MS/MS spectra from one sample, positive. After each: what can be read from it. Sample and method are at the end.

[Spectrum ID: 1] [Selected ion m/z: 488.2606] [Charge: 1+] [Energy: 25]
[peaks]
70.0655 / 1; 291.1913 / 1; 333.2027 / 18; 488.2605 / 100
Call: Ion formula C25H39NNaO7+; adduct and structure open. This ion alone may not settle the call.
Fragment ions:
- 333.2027 C18H30NaO4+ (C7H9NO3 lost)
- 488.2605 C25H39NNaO7+ precursor

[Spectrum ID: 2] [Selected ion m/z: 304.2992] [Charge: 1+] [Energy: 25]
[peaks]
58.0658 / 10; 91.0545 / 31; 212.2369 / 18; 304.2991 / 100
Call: Benzododecinium, CCCCCCCCCCCC[N+](C)(C)Cc1ccccc1 or a close isomer (C21H38N, [M]+). Class: Benzene and substituted derivatives.
Ranked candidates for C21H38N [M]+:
- Benzododecinium, CCCCCCCCCCCC[N+](C)(C)Cc1ccccc1 (97%)
- not listed (3%)
Fragment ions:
- 58.0658 C3H8N+
- 91.0545 C7H7+
- 212.2369 C14H30N+ (C7H8 lost)
- 304.2991 C21H38N+ precursor

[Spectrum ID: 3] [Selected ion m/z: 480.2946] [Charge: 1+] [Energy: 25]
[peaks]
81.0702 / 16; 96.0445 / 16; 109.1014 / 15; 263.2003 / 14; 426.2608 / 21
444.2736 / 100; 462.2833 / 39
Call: Ion formula C26H42NO7+; adduct and structure open.
Fragment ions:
- 81.0702 C6H9+
- 96.0445 C5H6NO+
- 109.1014 C8H13+
- 263.2003 C17H27O2+
- 426.2608 C23H38O7+•
- 444.2736 C26H38NO5+ (2 H2O lost)

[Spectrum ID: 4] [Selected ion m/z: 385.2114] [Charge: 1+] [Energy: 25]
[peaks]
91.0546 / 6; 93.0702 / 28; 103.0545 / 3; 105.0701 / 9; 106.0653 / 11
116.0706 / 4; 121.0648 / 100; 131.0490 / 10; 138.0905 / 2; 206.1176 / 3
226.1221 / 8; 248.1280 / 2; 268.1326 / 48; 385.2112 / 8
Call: Ion formula C22H29N2O4+; adduct and structure open.
Fragment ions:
- 91.0546 C7H7+
- 93.0702 C7H9+
- 105.0701 C8H9+
- 106.0653 C7H8N+
- 116.0706 C5H10NO2+
- 121.0648 C8H9O+
- 131.0490 C9H7O+
- 226.1221 C15H16NO+ (C7H13NO3 lost)
- 268.1326 C17H18NO2+ (C5H11NO2 lost)
- 385.2112 C22H29N2O4+ precursor

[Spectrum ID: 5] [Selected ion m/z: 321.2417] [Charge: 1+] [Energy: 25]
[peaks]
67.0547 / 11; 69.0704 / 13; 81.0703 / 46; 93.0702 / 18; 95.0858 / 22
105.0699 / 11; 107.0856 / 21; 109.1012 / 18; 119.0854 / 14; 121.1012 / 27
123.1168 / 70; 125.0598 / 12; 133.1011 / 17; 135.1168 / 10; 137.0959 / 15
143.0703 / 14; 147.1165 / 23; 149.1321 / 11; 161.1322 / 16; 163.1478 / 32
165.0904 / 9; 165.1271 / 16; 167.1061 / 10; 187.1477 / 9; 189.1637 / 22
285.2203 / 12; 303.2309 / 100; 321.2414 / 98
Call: Ion formula C20H33O3+; adduct and structure open.
Fragment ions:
- 67.0547 C5H7+
- 69.0704 C5H9+
- 81.0703 C6H9+
- 93.0702 C7H9+
- 95.0858 C7H11+
- 105.0699 C8H9+
- 107.0856 C8H11+
- 109.1012 C8H13+
- 119.0854 C9H11+
- 121.1012 C9H13+
- 123.1168 C9H15+ (C11H18O3 lost)
- 125.0598 C7H9O2+ (C13H24O lost)
- 133.1011 C10H13+ (C10H20O3 lost)
- 135.1168 C10H15+ (C10H18O3 lost)
- 137.0959 C9H13O+ (C11H20O2 lost)
- 143.0703 C7H11O3+ (C13H22 lost)
- 147.1165 C11H15+ (C9H18O3 lost)
- 149.1321 C11H17+ (C9H16O3 lost)
- 161.1322 C12H17+ (C8H16O3 lost)
- 163.1478 C12H19+ (C8H14O3 lost)
- 165.0904 C10H13O2+ (C10H20O lost)
- 165.1271 C11H17O+ (C9H16O2 lost)
- 167.1061 C10H15O2+ (C10H18O lost)
- 187.1477 C14H19+ (C6H14O3 lost)
- 189.1637 C14H21+ (C6H12O3 lost)
- 285.2203 C20H29O+ (2 H2O lost)
- 303.2309 C20H31O2+ (H2O lost)
- 321.2414 C20H33O3+ precursor

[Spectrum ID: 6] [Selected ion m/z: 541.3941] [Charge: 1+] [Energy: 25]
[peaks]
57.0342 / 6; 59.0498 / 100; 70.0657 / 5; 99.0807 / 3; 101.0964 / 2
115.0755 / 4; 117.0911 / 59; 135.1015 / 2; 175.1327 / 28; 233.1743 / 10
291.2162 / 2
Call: [M+H]+ of PPG (9) (C27H56O10); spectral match. CC(O)COC(C)COC(C)COC(C)COC(C)COC(C)COC(C)COC(C)COC(C)CO. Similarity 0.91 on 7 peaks.
Fragment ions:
- 57.0342 C3H5O+
- 59.0498 C3H7O+
- 99.0807 C6H11O+
- 101.0964 C6H13O+
- 115.0755 C6H11O2+
- 117.0911 C6H13O2+
- 175.1327 C9H19O3+
- 233.1743 C12H25O4+

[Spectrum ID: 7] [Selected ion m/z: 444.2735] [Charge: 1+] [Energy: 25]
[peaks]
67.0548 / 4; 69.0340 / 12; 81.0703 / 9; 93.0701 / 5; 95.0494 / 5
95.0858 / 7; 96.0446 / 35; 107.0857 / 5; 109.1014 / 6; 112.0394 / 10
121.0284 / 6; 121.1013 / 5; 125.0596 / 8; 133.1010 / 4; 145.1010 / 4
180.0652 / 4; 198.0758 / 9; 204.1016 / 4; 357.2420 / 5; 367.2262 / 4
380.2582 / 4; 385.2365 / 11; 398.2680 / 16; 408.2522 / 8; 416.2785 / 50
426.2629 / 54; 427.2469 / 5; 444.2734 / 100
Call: Ion formula C26H38NO5+; adduct and structure open. May be an in-source fragment of scan 3.
Fragment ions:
- 67.0548 C5H7+
- 69.0340 C4H5O+
- 81.0703 C6H9+
- 93.0701 C7H9+
- 95.0494 C6H7O+
- 95.0858 C7H11+
- 96.0446 C5H6NO+
- 107.0857 C8H11+
- 109.1014 C8H13+
- 112.0394 C5H6NO2+
- 121.0284 C7H5O2+
- 121.1013 C9H13+
- 125.0596 C7H9O2+
- 133.1010 C10H13+
- 145.1010 C11H13+
- 180.0652 C9H10NO3+
- 198.0758 C9H12NO4+
- 204.1016 C12H14NO2+
- 357.2420 C23H33O3+ (C3H5NO2 lost)
- 367.2262 C24H31O3+ (C2H7NO2 lost)
- 380.2582 C25H34NO2+ (CH2O2 + H2O lost)
- 385.2365 C24H33O4+ (C2H5NO lost)
- 398.2680 C25H36NO3+ (CH2O2 lost)
- 408.2522 C26H34NO3+ (2 H2O lost)
- 416.2785 C25H38NO4+ (CO lost)
- 426.2629 C26H36NO4+ (H2O lost)
- 427.2469 C26H35O5+ (NH3 lost)
- 444.2734 C26H38NO5+ precursor

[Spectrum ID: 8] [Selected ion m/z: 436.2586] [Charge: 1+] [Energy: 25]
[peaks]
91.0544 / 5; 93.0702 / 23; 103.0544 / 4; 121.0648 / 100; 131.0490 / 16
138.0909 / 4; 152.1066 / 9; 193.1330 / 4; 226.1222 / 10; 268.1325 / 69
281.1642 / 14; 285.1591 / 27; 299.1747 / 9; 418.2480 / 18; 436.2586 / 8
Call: Ion C26H34N3O3+, likely [M+H]+ of C26H33N3O3; structure open.
Fragment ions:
- 91.0544 C7H7+
- 93.0702 C7H9+
- 121.0648 C8H9O+
- 131.0490 C9H7O+
- 138.0909 C8H12NO+
- 152.1066 C9H14NO+
- 226.1222 C15H16NO+
- 268.1325 C17H18NO2+ (C9H16N2O lost)
- 281.1642 C18H21N2O+ (C8H13NO2 lost)
- 285.1591 C17H21N2O2+ (C9H13NO lost)
- 299.1747 C18H23N2O2+ (C8H11NO lost)
- 418.2480 C26H32N3O2+ (H2O lost)
- 436.2586 C26H34N3O3+ precursor

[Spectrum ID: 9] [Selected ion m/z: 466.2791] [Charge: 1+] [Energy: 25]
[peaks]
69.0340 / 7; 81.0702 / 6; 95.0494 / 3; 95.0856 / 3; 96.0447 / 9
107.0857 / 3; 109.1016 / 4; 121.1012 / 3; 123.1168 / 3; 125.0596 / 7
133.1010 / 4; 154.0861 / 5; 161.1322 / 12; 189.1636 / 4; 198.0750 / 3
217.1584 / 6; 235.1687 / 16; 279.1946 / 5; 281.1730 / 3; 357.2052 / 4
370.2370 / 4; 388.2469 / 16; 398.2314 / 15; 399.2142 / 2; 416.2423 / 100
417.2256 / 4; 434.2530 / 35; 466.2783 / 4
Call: Ion formula C25H40NO7+; adduct and structure open.
Fragment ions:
- 69.0340 C4H5O+
- 81.0702 C6H9+
- 96.0447 C5H6NO+
- 109.1016 C8H13+
- 125.0596 C7H9O2+
- 133.1010 C10H13+
- 154.0861 C8H12NO2+
- 161.1322 C12H17+
- 217.1584 C15H21O+
- 235.1687 C15H23O2+
- 279.1946 C17H27O3+ (C8H13NO4 lost)
- 357.2052 C22H29O4+ (C3H11NO3 lost)
- 370.2370 C23H32NO3+ (C2H8O4 lost)
- 388.2469 C23H34NO4+ (C2H6O3 lost)
- 398.2314 C24H32NO4+ (CH8O3 lost)
- 416.2423 C24H34NO5+ (CH6O2 lost)
- 434.2530 C24H36NO6+ (CH4O lost)
- 466.2783 C25H40NO7+ precursor

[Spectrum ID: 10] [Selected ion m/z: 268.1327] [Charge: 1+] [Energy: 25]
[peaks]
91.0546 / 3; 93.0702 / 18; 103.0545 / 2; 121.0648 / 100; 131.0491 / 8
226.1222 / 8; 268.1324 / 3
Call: Ion formula C17H18NO2+; adduct and structure open. Class: Cinnamic acids and derivatives.
Fragment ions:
- 93.0702 C7H9+ (C10H9NO2 lost)
- 121.0648 C8H9O+ (C9H9NO lost)
- 131.0491 C9H7O+ (C8H11NO lost)
- 226.1222 C15H16NO+ (C2H2O lost)
- 268.1324 C17H18NO2+ precursor

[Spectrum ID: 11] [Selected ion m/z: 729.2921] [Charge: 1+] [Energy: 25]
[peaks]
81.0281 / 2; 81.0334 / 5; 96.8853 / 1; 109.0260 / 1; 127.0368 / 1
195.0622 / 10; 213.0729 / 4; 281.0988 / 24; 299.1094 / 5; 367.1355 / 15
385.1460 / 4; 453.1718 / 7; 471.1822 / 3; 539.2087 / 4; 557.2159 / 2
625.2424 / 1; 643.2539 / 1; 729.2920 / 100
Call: Ion C32H50NaO17+, likely [M+Na]+ of C32H50O17; structure open.
Ranked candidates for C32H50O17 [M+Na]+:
- CC(O)CC(=O)OC(C)CC(=O)OC(C)CC(=O)OC(C)CC(=O)OC(C)CC(=O)OC(C)CC(=O)OC(C)CC(=O)OC(C)CC(=O)O (in silico) (23%)
- not listed (77%)
Fragment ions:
- 81.0334 C5H5O+
- 195.0622 C8H12NaO4+
- 213.0729 C8H14NaO5+
- 281.0988 C12H18NaO6+
- 299.1094 C12H20NaO7+
- 367.1355 C16H24NaO8+
- 385.1460 C16H26NaO9+
- 453.1718 C20H30NaO10+
- 471.1822 C20H32NaO11+
- 539.2087 C24H36NaO12+ (C8H14O5 lost)
- 729.2920 C32H50NaO17+ precursor

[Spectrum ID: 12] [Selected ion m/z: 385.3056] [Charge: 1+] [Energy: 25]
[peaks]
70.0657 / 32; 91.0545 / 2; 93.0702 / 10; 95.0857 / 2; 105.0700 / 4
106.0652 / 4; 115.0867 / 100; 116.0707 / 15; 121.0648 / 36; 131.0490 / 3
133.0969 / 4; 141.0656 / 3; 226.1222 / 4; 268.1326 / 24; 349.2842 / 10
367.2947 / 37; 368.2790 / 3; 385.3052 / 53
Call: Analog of FA 16:1 amide of ornithine; mass difference +15.9949, +O. (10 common, 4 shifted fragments) So [M+H]+ of C21H40N2O4. Treat the relationship as a lead only. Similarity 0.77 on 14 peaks.
Fragment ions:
- 70.0657 C4H8N+
- 91.0545 C7H7+
- 93.0702 C7H9+
- 95.0857 C7H11+
- 105.0700 C8H9+
- 115.0867 C5H11N2O+
- 116.0707 C5H10NO2+
- 121.0648 C8H9O+
- 133.0969 C5H13N2O2+
- 349.2842 C21H37N2O2+ (2 H2O lost)
- 367.2947 C21H39N2O3+ (H2O lost)
- 368.2790 C21H38NO4+ (NH3 lost)
- 385.3052 C21H41N2O4+ precursor
